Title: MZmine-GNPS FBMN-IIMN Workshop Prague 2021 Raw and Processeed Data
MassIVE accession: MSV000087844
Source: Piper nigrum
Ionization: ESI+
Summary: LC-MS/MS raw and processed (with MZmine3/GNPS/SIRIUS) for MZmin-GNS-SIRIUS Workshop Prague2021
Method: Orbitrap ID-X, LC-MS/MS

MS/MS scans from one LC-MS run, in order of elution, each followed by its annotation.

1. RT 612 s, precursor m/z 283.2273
- ++++ (>70%): 81.070 [C6H9+],95.086 [C7H11+]
- +++ (30-70%): 69.070 [C5H9+],93.070 [C7H9+],107.086 [C8H11+],109.102 [C8H13+]
- ++ (10-30%): 67.054 [C5H7+],121.102 [C9H13+],123.117 [C9H15+],135.117 [C10H15+]
ID: Composition C17H31O3+; not identified further. Confidence 0.99.

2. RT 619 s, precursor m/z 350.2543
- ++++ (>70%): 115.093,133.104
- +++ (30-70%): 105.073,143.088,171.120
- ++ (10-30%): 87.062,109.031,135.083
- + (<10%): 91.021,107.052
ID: Unassigned.

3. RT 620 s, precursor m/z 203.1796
- ++++ (>70%): 105.070 [C8H9+ loss of C7H14]
- +++ (30-70%): 67.054 [C5H7+],81.070 [C6H9+],95.085 [C7H11+],109.101 [C8H13+ loss of C7H10],119.085 [C9H11+ loss of C6H12],147.117 [C11H15+ loss of C4H8]
- ++ (10-30%): 91.054 [C7H7+],107.085 [C8H11+ loss of C7H12],133.101 [C10H13+ loss of C5H10]
ID: Composition C15H23+; not identified further. Confidence 1.00.

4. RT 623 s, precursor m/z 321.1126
- ++++ (>70%): 149.060 [C9H9O2+],161.060 [C10H9O2+]
- +++ (30-70%): 131.049 [C9H7O+],135.044 [C8H7O2+]
- ++ (10-30%): 173.060 [C11H9O2+]
- + (<10%): 103.054 [C8H7+],185.060 [C12H9O2+],233.097,263.107,291.102
ID: Composition C20H17O4+; not identified further. Confidence 0.99.

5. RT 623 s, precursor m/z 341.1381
- ++++ (>70%): 135.044 [C8H7O2+]
- +++ (30-70%): 147.080 [C10H11O+]
- ++ (10-30%): 121.064 [C8H9O+]
- + (<10%): 91.054 [C7H7+],149.060 [C9H9O2+]
ID: C20H21O5+; most likely C20H20O5 as [M+H]+. No structure assigned. Confidence 0.88.

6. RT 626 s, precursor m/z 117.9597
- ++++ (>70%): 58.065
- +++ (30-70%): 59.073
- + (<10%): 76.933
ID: Not annotated.

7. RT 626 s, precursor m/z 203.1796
- ++++ (>70%): 105.069 [C8H9+ loss of C7H14]
- +++ (30-70%): 67.054 [C5H7+],81.070 [C6H9+],93.070 [C7H9+],95.085 [C7H11+],107.085 [C8H11+ loss of C7H12],109.101 [C8H13+ loss of C7H10],119.085 [C9H11+ loss of C6H12],147.117 [C11H15+ loss of C4H8]
- ++ (10-30%): 55.054 [C4H7+]
ID: Composition C15H23+; not identified further. Confidence 1.00.

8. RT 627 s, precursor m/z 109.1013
- ++++ (>70%): 67.054 [C5H7+ loss of C3H6]
- ++ (10-30%): 55.054 [C4H7+ loss of C4H6],65.038 [C5H5+ loss of C3H8],69.070 [C5H9+ loss of C3H4],70.941,79.054 [C6H7+ loss of C2H6],81.069 [C6H9+ loss of C2H4],88.952
- + (<10%): 53.038 [C4H5+ loss of C4H8],86.006
ID: Composition C8H13+; not identified further. Confidence 1.00.

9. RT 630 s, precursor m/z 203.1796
- ++++ (>70%): 105.070 [C8H9+ loss of C7H14]
- +++ (30-70%): 67.054 [C5H7+],81.070 [C6H9+],93.070 [C7H9+],95.086 [C7H11+],107.086 [C8H11+ loss of C7H12],109.102 [C8H13+ loss of C7H10],119.086 [C9H11+ loss of C6H12],147.117
- ++ (10-30%): 91.054 [C7H7+]
ID: Composition C15H23+; not identified further. Confidence 1.00.

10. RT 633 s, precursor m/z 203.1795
- ++++ (>70%): 95.085 [C7H11+]
- +++ (30-70%): 81.069 [C6H9+],105.069 [C8H9+ loss of C7H14],107.085 [C8H11+ loss of C7H12],109.101 [C8H13+ loss of C7H10],119.085 [C9H11+ loss of C6H12],147.116 [C11H15+ loss of C4H8]
- ++ (10-30%): 67.054 [C5H7+],93.069 [C7H9+],133.101 [C10H13+ loss of C5H10]
ID: Composition C15H23+; not identified further. Confidence 1.00.

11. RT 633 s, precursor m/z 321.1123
- ++++ (>70%): 149.060 [C9H9O2+],161.060 [C10H9O2+]
- +++ (30-70%): 131.049 [C9H7O+],135.044 [C8H7O2+]
- ++ (10-30%): 173.060 [C11H9O2+]
- + (<10%): 103.054 [C8H7+],185.060 [C12H9O2+],233.096,263.107 [C18H15O2+ loss of C2H2O2]
ID: Composition C20H17O4+; not identified further. Confidence 0.99.

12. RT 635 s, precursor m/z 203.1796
- ++++ (>70%): 95.085 [C7H11+],105.069 [C8H9+ loss of C7H14],119.085 [C9H11+ loss of C6H12]
- +++ (30-70%): 67.054 [C5H7+],81.069 [C6H9+],93.069 [C7H9+],107.085 [C8H11+ loss of C7H12],109.101 [C8H13+ loss of C7H10],133.101 [C10H13+ loss of C5H10],147.116 [C11H15+ loss of C4H8]
ID: Composition C15H23+; not identified further. Confidence 1.00.

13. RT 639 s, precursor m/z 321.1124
- ++++ (>70%): 149.060 [C9H9O2+],161.060 [C10H9O2+]
- +++ (30-70%): 131.049 [C9H7O+],135.044 [C8H7O2+]
- ++ (10-30%): 173.060 [C11H9O2+]
- + (<10%): 103.054 [C8H7+],185.060 [C12H9O2+],233.097,263.107 [C18H15O2+ loss of C2H2O2]
ID: Composition C20H17O4+; not identified further. Confidence 0.99.

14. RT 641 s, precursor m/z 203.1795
- ++++ (>70%): 81.069 [C6H9+],95.085 [C7H11+],105.069 [C8H9+ loss of C7H14]
- +++ (30-70%): 67.054 [C5H7+],93.069 [C7H9+],107.085 [C8H11+ loss of C7H12],109.101 [C8H13+ loss of C7H10],119.085 [C9H11+ loss of C6H12],133.101 [C10H13+ loss of C5H10],147.117 [C11H15+ loss of C4H8]
ID: Composition C15H23+; not identified further. Confidence 1.00.

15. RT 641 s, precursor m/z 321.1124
- ++++ (>70%): 149.060 [C9H9O2+],161.060 [C10H9O2+]
- +++ (30-70%): 131.049 [C9H7O+],135.044 [C8H7O2+]
- ++ (10-30%): 173.060 [C11H9O2+]
- + (<10%): 103.054 [C8H7+],185.060 [C12H9O2+],233.096 [C17H13O+ loss of C3H4O3],263.108,291.100 [C19H15O3+ loss of CH2O]
ID: Composition C20H17O4+; not identified further. Confidence 0.99.

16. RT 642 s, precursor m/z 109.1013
- ++++ (>70%): 67.054 [C5H7+ loss of C3H6]
- ++ (10-30%): 55.054 [C4H7+ loss of C4H6],65.039 [C5H5+ loss of C3H8],70.942,79.054 [C6H7+ loss of C2H6],81.070 [C6H9+ loss of C2H4]
- + (<10%): 53.039 [C4H5+ loss of C4H8],69.070 [C5H9+ loss of C3H4],88.953,109.102 [precursor]
ID: Composition C8H13+; not identified further. Confidence 1.00. May be an in-source fragment of 14.

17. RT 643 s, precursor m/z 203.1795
- ++++ (>70%): 81.070 [C6H9+],95.085 [C7H11+],105.069 [C8H9+ loss of C7H14]
- +++ (30-70%): 67.054 [C5H7+],93.070 [C7H9+],107.085 [C8H11+ loss of C7H12],109.101 [C8H13+ loss of C7H10],119.085 [C9H11+ loss of C6H12],121.101 [C9H13+ loss of C6H10],147.117 [C11H15+ loss of C4H8]
ID: Composition C15H23+; not identified further. Confidence 1.00.

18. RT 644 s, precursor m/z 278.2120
- ++++ (>70%): 201.163 [C15H21+ loss of C2H7NO2]
- +++ (30-70%): 60.044 [C2H6NO+],93.070 [C7H9+],105.069 [C8H9+],107.085 [C8H11+],119.085 [C9H11+],145.101 [C11H13+],159.116 [C12H15+],161.132 [C12H17+],219.175 [C15H23O+ loss of C2H5NO]
ID: Composition C17H28NO2+; not identified further. Confidence 0.99.

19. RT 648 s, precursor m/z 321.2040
- ++++ (>70%): 149.060 [C9H9O2+],161.060
- +++ (30-70%): 131.049 [C9H7O+],135.044 [C8H7O2+]
- ++ (10-30%): 173.060,321.204 [precursor]
- + (<10%): 103.054 [C8H7+],185.060,205.102,233.097
ID: Composition C17H30NaO4+; not identified further. This ion alone may not settle the call. Confidence 0.98.

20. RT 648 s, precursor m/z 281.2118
- ++++ (>70%): 81.070 [C6H9+],95.086 [C7H11+],109.102 [C8H13+]
- +++ (30-70%): 67.054 [C5H7+],69.070 [C5H9+],93.070 [C7H9+],105.070 [C8H9+],107.086 [C8H11+],119.086 [C9H11+],123.117 [C9H15+]
ID: Composition C17H29O3+; not identified further. Confidence 1.00.

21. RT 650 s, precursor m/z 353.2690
- ++++ (>70%): 67.054 [C5H7+],81.070 [C6H9+],95.085 [C7H11+]
- +++ (30-70%): 79.054 [C6H7+],93.070 [C7H9+],107.085 [C8H11+],109.101 [C8H13+],121.101 [C9H13+],135.117 [C10H15+]
- ++ (10-30%): 149.132 [C11H17+]
ID: Lipid MG 18:3 (C21H36O4, [M+H]+); chains and positions are not fixed. Confidence 0.92.

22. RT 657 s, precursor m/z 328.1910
- ++++ (>70%): 131.049 [C9H7O+]
- ++ (10-30%): 103.054 [C8H7+],161.060 [C10H9O2+]
- + (<10%): 68.062,135.044 [C8H7O2+]
ID: Composition C20H26NO3+; not identified further. Likely class: Benzodioxoles. Confidence 1.00.

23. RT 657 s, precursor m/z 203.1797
- ++++ (>70%): 105.069 [C8H9+ loss of C7H14]
- +++ (30-70%): 81.069 [C6H9+],95.085 [C7H11+],119.085 [C9H11+ loss of C6H12],147.116 [C11H15+ loss of C4H8]
- ++ (10-30%): 67.054 [C5H7+],93.069 [C7H9+],109.101 [C8H13+ loss of C7H10],121.101 [C9H13+ loss of C6H10],133.101 [C10H13+ loss of C5H10]
ID: Composition C15H23+; not identified further. Confidence 1.00.

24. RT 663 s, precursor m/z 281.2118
- ++++ (>70%): 69.070 [C5H9+],81.070 [C6H9+]
- +++ (30-70%): 95.085 [C7H11+],107.085 [C8H11+]
- ++ (10-30%): 67.054 [C5H7+],93.070 [C7H9+],105.069 [C8H9+],109.101 [C8H13+],119.085 [C9H11+],121.101 [C9H13+]
ID: Composition C17H29O3+; not identified further. Confidence 1.00.

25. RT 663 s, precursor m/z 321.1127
- ++++ (>70%): 149.060 [C9H9O2+],161.060 [C10H9O2+]
- +++ (30-70%): 131.049 [C9H7O+],135.044 [C8H7O2+]
- ++ (10-30%): 173.060 [C11H9O2+]
- + (<10%): 103.054 [C8H7+],185.060 [C12H9O2+],233.096 [C17H13O+ loss of C3H4O3],263.108,291.104
ID: Composition C20H17O4+; not identified further. Confidence 0.99.

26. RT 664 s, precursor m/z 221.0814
- ++++ (>70%): 81.070 [C6H9+]
- +++ (30-70%): 67.054 [C5H7+],69.070 [C5H9+],93.070 [C7H9+],95.086,105.070 [C8H9+],107.086 [C8H11+],109.102,119.086 [C9H11+]
- ++ (10-30%): 55.054 [C4H7+]
ID: Composition C12H13O4+; not identified further. Confidence 1.00.

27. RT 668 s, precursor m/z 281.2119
- ++++ (>70%): 69.070 [C5H9+],81.070 [C6H9+]
- +++ (30-70%): 95.085 [C7H11+],107.085 [C8H11+]
- ++ (10-30%): 79.054 [C6H7+],93.070 [C7H9+],105.069 [C8H9+],109.101 [C8H13+],119.085 [C9H11+],121.101 [C9H13+]
ID: Composition C17H29O3+; not identified further. Confidence 1.00.

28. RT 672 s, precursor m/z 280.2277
- ++++ (>70%): 109.101 [C8H13+]
- +++ (30-70%): 81.070 [C6H9+],95.085 [C7H11+],105.070 [C8H9+],107.085 [C8H11+]
- ++ (10-30%): 67.054 [C5H7+],69.070 [C5H9+],93.070 [C7H9+],121.101 [C9H13+],147.117 [C11H15+]
ID: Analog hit: FA 18:2;O | [M+H-H2O]+ | delta +0.9952 | +N -CH. Ion formula C17H30NO2+. The link is tentative.

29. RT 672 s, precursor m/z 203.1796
- ++++ (>70%): 81.070 [C6H9+],95.085 [C7H11+],105.070 [C8H9+ loss of C7H14]
- +++ (30-70%): 67.054 [C5H7+],93.070 [C7H9+],107.085 [C8H11+ loss of C7H12],109.101 [C8H13+ loss of C7H10],119.085 [C9H11+ loss of C6H12],133.101 [C10H13+ loss of C5H10],147.117 [C11H15+ loss of C4H8]
ID: Composition C15H23+; not identified further. Confidence 1.00.

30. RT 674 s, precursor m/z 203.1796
- ++++ (>70%): 81.070 [C6H9+],95.085 [C7H11+],105.070 [C8H9+ loss of C7H14]
- +++ (30-70%): 67.054 [C5H7+],93.070 [C7H9+],107.085 [C8H11+ loss of C7H12],109.101 [C8H13+ loss of C7H10],119.085 [C9H11+ loss of C6H12],133.101 [C10H13+ loss of C5H10],147.117 [C11H15+ loss of C4H8]
ID: Composition C15H23+; not identified further. Confidence 1.00.

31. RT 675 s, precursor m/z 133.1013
- ++++ (>70%): 105.069 [C8H9+ loss of C2H4]
- +++ (30-70%): 91.054 [C7H7+ loss of C3H6]
- ++ (10-30%): 79.054 [C6H7+ loss of C4H6],89.002,95.049,117.070 [C9H9+ loss of CH4],117.959,118.960,133.101 [precursor]
- + (<10%): 55.054 [C4H7+ loss of C6H6]
ID: Composition C10H13+; not identified further. Confidence 1.00. Possibly an in-source product of 29.

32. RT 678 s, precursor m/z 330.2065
- ++++ (>70%): 135.044 [C8H7O2+]
- ++ (10-30%): 131.049 [C9H7O+],161.060 [C10H9O2+],199.112 [C14H15O+],229.123
- + (<10%): 67.054 [C5H7+],74.096 [C4H12N+],157.065 [C11H9O+],171.117 [C13H15+],187.076 [C12H11O2+]
ID: Composition C20H28NO3+; not identified further. Likely class: Benzodioxoles. Confidence 1.00.

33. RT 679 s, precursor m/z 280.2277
- ++++ (>70%): 81.069 [C6H9+],109.101 [C8H13+]
- +++ (30-70%): 67.054 [C5H7+],69.070 [C5H9+],93.070 [C7H9+],95.085 [C7H11+],105.069 [C8H9+],107.085 [C8H11+]
- ++ (10-30%): 121.101 [C9H13+],147.116 [C11H15+]
ID: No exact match. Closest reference: FA 18:2;O ([M+H-H2O]+ 279.2319), shifted by +0.9952 (+N -CH). That gives C17H30NO2+. The formula is firmer than the structure.

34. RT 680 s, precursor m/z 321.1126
- ++++ (>70%): 149.060 [C9H9O2+],161.060 [C10H9O2+]
- +++ (30-70%): 131.049 [C9H7O+],135.044 [C8H7O2+]
- ++ (10-30%): 173.060 [C11H9O2+]
- + (<10%): 81.070 [C6H9+],103.054 [C8H7+],185.060,233.097,263.107 [C18H15O2+ loss of C2H2O2]
ID: Composition C20H17O4+; not identified further. Confidence 0.99.

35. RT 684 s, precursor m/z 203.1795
- ++++ (>70%): 105.069 [C8H9+ loss of C7H14]
- +++ (30-70%): 67.054 [C5H7+],81.069 [C6H9+],93.070 [C7H9+],95.085 [C7H11+],107.085 [C8H11+ loss of C7H12],109.101 [C8H13+ loss of C7H10],119.085 [C9H11+ loss of C6H12],133.101 [C10H13+ loss of C5H10],147.117 [C11H15+ loss of C4H8]
ID: Composition C15H23+; not identified further. Confidence 1.00.

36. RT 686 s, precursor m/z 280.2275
- ++++ (>70%): 109.101 [C8H13+],126.127 [C8H16N+]
- +++ (30-70%): 58.065 [C3H8N+],69.070 [C5H9+],70.065 [C4H8N+],81.069 [C6H9+],147.116 [C11H15+]
- ++ (10-30%): 60.044 [C2H6NO+],95.085 [C7H11+],105.069 [C8H9+]
ID: Tentative composition C17H30NO2+. Confidence 0.78.

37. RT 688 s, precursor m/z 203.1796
- ++++ (>70%): 81.070 [C6H9+],95.085 [C7H11+],105.069 [C8H9+ loss of C7H14]
- +++ (30-70%): 67.054 [C5H7+],91.054 [C7H7+],93.070 [C7H9+],107.085 [C8H11+ loss of C7H12],109.101 [C8H13+ loss of C7H10],119.085 [C9H11+ loss of C6H12],147.117 [C11H15+ loss of C4H8]
ID: Composition C15H23+; not identified further. Confidence 1.00.

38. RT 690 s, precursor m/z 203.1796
- ++++ (>70%): 81.070 [C6H9+],95.085 [C7H11+],105.070 [C8H9+ loss of C7H14]
- +++ (30-70%): 67.054 [C5H7+],93.070 [C7H9+],107.085 [C8H11+ loss of C7H12],109.101 [C8H13+ loss of C7H10],119.085 [C9H11+ loss of C6H12],133.101 [C10H13+ loss of C5H10],147.117 [C11H15+ loss of C4H8]
ID: Composition C15H23+; not identified further. Confidence 1.00.
